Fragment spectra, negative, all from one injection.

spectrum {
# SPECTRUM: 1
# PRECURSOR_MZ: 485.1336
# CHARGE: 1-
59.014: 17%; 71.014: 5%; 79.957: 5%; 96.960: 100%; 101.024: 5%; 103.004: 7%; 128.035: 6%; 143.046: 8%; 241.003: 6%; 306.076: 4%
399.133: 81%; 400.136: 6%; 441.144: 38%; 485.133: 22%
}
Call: Ion C18H29O13S-, likely [M-H]- of C18H30O13S; structure open. Estimated probability 0.95. CE 27.5.
Peak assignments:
  59.014 C2H3O2-
  71.014 C3H3O2-
  96.960 HO4S-
  101.024 C4H5O3-
  103.004 C3H3O4-
  241.003 C6H9O8S-
  399.133 C15H27O10S- (C3H2O3 lost)
  441.144 C17H29O11S- (CO2 lost)
  485.133 precursor

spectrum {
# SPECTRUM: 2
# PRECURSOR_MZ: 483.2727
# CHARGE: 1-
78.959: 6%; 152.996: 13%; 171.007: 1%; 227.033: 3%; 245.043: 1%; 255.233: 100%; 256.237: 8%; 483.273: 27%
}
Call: Lipid: LPG 16:0 (C22H45O9P, [M-H]-). CE 27.5.
Peak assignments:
  78.959 O3P-
  152.996 C3H6O5P-
  255.233 C16H31O2-
  483.273 precursor

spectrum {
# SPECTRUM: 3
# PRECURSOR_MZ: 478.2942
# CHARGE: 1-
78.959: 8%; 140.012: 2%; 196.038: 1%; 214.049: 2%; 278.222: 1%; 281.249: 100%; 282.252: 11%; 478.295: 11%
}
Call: lysophosphatidylethanolamine; LPE 18:1; C23H46NO7P; [M-H]-. CE 27.5.
Peak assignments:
  78.959 O3P-
  281.249 C18H33O2-
  478.295 precursor

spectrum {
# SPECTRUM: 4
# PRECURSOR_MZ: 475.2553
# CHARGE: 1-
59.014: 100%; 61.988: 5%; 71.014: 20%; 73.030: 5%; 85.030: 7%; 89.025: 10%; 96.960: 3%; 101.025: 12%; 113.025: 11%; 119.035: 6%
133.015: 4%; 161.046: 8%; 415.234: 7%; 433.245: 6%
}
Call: Composition C23H39O10-; not identified further. Estimated probability 0.99. CE 27.5.
Peak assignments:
  59.014 C2H3O2-
  71.014 C3H3O2-
  73.030 C3H5O2-
  85.030 C4H5O2-
  89.025 C3H5O3-
  101.025 C4H5O3-
  113.025 C5H5O3-
  119.035 C4H7O4-
  161.046 C6H9O5-
  415.234 C21H35O8- (C2H4O2 lost)
  433.245 C21H37O9- (C2H2O lost)

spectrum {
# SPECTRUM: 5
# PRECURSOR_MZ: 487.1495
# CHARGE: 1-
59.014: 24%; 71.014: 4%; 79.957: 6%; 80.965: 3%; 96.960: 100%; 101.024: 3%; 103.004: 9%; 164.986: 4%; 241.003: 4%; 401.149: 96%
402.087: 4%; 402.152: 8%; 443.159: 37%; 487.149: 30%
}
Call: Ion C18H31O13S-, likely [M-H]- of C18H32O13S; structure open. Estimated probability 0.90. CE 27.5.
Peak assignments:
  59.014 C2H3O2-
  71.014 C3H3O2-
  96.960 HO4S-
  103.004 C3H3O4-
  401.149 C15H29O10S- (C3H2O3 lost)
  443.159 C17H31O11S- (CO2 lost)
  487.149 precursor

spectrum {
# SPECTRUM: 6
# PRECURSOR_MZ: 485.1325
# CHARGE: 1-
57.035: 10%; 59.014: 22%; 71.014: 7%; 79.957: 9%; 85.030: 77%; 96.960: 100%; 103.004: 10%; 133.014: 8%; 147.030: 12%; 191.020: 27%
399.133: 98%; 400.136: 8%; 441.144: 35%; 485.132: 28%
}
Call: Ion C18H29O13S-, likely [M-H]- of C18H30O13S; structure open. Estimated probability 0.93. CE 27.5.
Peak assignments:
  57.035 C3H5O-
  59.014 C2H3O2-
  71.014 C3H3O2-
  85.030 C4H5O2-
  96.960 HO4S-
  103.004 C3H3O4-
  133.014 C4H5O5-
  147.030 C5H7O5-
  191.020 C6H7O7-
  399.133 C15H27O10S- (C3H2O3 lost)
  441.144 C17H29O11S- (CO2 lost)
  485.132 precursor

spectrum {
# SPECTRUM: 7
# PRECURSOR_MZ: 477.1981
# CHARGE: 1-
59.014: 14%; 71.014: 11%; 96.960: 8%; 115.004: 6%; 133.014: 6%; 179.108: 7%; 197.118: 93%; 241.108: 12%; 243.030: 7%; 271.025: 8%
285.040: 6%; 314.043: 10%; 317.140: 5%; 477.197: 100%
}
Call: Ion C21H33O12-, likely [M-H]- of C21H34O12; structure open. Estimated probability 0.92. CE 27.5.
Peak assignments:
  59.014 C2H3O2-
  71.014 C3H3O2-
  115.004 C4H3O4-
  133.014 C4H5O5-
  179.108 C11H15O2-
  197.118 C11H17O3-
  241.108 C12H17O5-
  243.030 C13H7O5-
  317.140 C18H21O5-
  477.197 precursor

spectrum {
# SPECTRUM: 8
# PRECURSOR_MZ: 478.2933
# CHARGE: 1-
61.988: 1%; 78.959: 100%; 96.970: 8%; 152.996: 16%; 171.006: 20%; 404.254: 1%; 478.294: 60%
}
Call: Ion C23H45NO7P-, likely [M-H]- of C23H46NO7P; structure open. Estimated probability 0.99. CE 27.5.
Chance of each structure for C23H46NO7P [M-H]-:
  GP-NAE 18:1, CCCCCCCCC=CCCCCCCCC(=O)NCCOP(=O)(O)OCC(O)CO: 49%
  CCCCCCCCC=CCCCCCCCC(=O)C(CN)OP(=O)(O)OCC(O)CO: 8%
  none of these: 43%
Peak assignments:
  78.959 O3P-
  96.970 H2O4P-
  152.996 C3H6O5P-
  171.006 C3H8O6P-
  478.294 precursor

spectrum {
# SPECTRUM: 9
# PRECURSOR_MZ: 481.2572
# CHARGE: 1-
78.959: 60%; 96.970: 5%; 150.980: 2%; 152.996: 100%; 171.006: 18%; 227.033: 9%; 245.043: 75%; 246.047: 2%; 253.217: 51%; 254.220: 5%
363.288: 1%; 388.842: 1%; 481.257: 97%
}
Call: Fragments are those of a lysophosphatidylglycerol. Mass fits LPG 16:1, C22H43O9P, as [M-H]-. The chain is known only by its carbons and double bonds. CE 27.5.
Peak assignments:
  78.959 O3P-
  96.970 H2O4P-
  152.996 C3H6O5P-
  171.006 C3H8O6P-
  227.033 C6H12O7P-
  245.043 C6H14O8P-
  253.217 C16H29O2-
  481.257 precursor

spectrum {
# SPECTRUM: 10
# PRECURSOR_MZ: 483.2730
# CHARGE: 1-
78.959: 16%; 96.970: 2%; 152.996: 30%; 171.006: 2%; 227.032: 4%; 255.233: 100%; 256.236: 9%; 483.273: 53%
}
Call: lysophosphatidylglycerol; LPG 16:0; C22H45O9P; [M-H]-. CE 27.5.
Peak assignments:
  78.959 O3P-
  152.996 C3H6O5P-
  227.032 C6H12O7P-
  255.233 C16H31O2-
  483.273 precursor

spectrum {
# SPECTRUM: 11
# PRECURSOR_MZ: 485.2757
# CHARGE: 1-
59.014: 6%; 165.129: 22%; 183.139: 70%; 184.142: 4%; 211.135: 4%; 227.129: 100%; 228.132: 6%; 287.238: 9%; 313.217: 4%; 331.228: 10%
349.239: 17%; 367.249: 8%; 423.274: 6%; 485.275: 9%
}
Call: Best ion formula, uncertain: C25H41O9-. Estimated probability 0.73. CE 27.5.
Peak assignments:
  59.014 C2H3O2-
  165.129 C11H17O-
  183.139 C11H19O2-
  211.135 C12H19O3-
  227.129 C12H19O4-
  287.238 C20H31O-
  331.228 C21H31O3-
  349.239 C21H33O4-
  367.249 C21H35O5-
  485.275 precursor

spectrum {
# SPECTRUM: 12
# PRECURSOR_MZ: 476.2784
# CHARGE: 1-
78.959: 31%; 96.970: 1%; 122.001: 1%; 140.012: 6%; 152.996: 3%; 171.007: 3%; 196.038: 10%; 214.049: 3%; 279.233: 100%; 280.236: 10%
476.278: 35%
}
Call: LPE 18:2, C23H44NO7P, [M-H]-; lysophosphatidylethanolamine by its class-specific fragments. Double-bond position and branching are not determined. CE 27.5.
Peak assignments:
  78.959 O3P-
  140.012 C2H7NO4P-
  196.038 C5H11NO5P-
  279.233 C18H31O2-
  476.278 precursor

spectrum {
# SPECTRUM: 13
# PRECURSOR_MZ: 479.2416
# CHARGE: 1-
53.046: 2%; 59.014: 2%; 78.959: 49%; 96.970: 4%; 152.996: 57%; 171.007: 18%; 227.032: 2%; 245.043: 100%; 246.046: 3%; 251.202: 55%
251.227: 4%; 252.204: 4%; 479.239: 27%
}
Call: Fragments are those of a lysophosphatidylglycerol. Mass fits LPG 16:2, C22H41O9P, as [M-H]-. CE 27.5.
Peak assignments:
  78.959 O3P-
  152.996 C3H6O5P-
  171.007 C3H8O6P-
  245.043 C6H14O8P-
  251.202 C16H27O2-
  479.239 precursor

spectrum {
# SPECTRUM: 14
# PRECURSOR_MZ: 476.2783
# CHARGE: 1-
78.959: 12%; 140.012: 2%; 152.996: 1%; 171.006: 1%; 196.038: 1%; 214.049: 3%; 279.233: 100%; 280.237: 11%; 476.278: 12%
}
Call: lysophosphatidylethanolamine; LPE 18:2; C23H44NO7P; [M-H]-. Double-bond position and branching are not determined. CE 27.5.
Peak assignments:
  78.959 O3P-
  279.233 C18H31O2-
  476.278 precursor

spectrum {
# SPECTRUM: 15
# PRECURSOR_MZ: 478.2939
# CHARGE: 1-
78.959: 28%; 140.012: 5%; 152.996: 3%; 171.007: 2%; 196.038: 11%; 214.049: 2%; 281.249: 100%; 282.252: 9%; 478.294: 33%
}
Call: lysophosphatidylethanolamine; LPE 18:1; C23H46NO7P; [M-H]-. CE 27.5.
Peak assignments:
  78.959 O3P-
  140.012 C2H7NO4P-
  196.038 C5H11NO5P-
  281.249 C18H33O2-
  478.294 precursor

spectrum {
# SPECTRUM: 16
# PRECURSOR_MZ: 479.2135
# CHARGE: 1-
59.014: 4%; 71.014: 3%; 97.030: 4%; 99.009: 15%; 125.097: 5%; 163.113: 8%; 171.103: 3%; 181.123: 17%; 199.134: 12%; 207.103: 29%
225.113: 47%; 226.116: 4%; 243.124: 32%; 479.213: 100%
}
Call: Ion C21H35O12-, likely [M-H]- of C21H36O12; structure open. Estimated probability 0.98. CE 27.5.
Peak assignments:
  59.014 C2H3O2-
  71.014 C3H3O2-
  97.030 C5H5O2-
  99.009 C4H3O3-
  125.097 C8H13O-
  163.113 C11H15O-
  171.103 C9H15O3-
  181.123 C11H17O2-
  199.134 C11H19O3-
  207.103 C12H15O3-
  225.113 C12H17O4-
  243.124 C12H19O5-
  479.213 precursor

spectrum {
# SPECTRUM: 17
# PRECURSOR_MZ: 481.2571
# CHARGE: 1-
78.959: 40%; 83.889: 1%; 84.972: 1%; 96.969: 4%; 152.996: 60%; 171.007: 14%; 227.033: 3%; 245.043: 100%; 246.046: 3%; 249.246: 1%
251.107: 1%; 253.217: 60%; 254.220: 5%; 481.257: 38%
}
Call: [M-H]- of LPG 16:1, C22H43O9P (rule-based lipid annotation). CE 27.5.
Peak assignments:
  78.959 O3P-
  152.996 C3H6O5P-
  171.007 C3H8O6P-
  245.043 C6H14O8P-
  253.217 C16H29O2-
  481.257 precursor

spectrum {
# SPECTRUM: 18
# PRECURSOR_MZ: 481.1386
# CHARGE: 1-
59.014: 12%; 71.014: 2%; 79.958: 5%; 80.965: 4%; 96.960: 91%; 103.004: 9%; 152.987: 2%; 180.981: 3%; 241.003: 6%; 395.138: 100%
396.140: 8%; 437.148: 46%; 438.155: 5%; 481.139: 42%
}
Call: Ion C19H29O12S-, likely [M-H]- of C19H30O12S; structure open. Estimated probability 0.94. CE 27.5.
Peak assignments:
  59.014 C2H3O2-
  96.960 HO4S-
  103.004 C3H3O4-
  241.003 C6H9O8S-
  395.138 C16H27O9S- (C3H2O3 lost)
  481.139 precursor

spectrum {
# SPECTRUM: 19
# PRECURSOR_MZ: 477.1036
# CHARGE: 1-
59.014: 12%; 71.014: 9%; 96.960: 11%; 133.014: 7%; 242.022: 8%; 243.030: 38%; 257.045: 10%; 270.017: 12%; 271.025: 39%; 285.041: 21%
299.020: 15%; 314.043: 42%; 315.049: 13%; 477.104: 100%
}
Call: [M-H]- of C22H22O12. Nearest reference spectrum Isorhamnetin-3-O-glucoside, COc1cc(-c2oc3cc(O)cc(O)c3c(=O)c2OC2OC(CO)C(O)C(O)C2O)ccc1O; the fit is partial, so an isomer is as likely. CE 27.5.
Peak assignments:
  243.030 C13H7O5-
  257.045 C14H9O5-
  285.041 C15H9O6-
  314.043 C16H10O7-•
  477.104 precursor

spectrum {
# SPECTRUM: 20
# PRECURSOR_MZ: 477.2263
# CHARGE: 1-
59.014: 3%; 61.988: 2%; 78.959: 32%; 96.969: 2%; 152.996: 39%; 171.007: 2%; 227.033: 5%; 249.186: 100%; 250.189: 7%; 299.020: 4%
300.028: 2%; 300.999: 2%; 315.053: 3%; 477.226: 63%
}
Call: lysophosphatidylglycerol; LPG 16:3; C22H39O9P; [M-H]-. CE 27.5.
Peak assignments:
  78.959 O3P-
  152.996 C3H6O5P-
  227.033 C6H12O7P-
  249.186 C16H25O2-
  477.226 precursor

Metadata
Study organism: Raphanus sativus
Instrument: Q Exactive
Project: Reference metabolome of Raphanus sativus, several tissues, redundant spectra removed
